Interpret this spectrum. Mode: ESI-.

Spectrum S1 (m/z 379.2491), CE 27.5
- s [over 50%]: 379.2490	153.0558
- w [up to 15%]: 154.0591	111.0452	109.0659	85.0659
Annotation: Ion formula C22H35O5-; adduct and structure open.
Assigned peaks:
85.0659 C5H9O-
109.0659 C7H9O-
111.0452 C6H7O2-
153.0558 C8H9O3-
379.2490 C22H35O5- (precursor)

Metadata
Organism listed for the study: Syzygium hancei
MS platform: Q Exactive
Dataset: Reference metabolome of Syzygium hancei, several tissues, redundant spectra removed
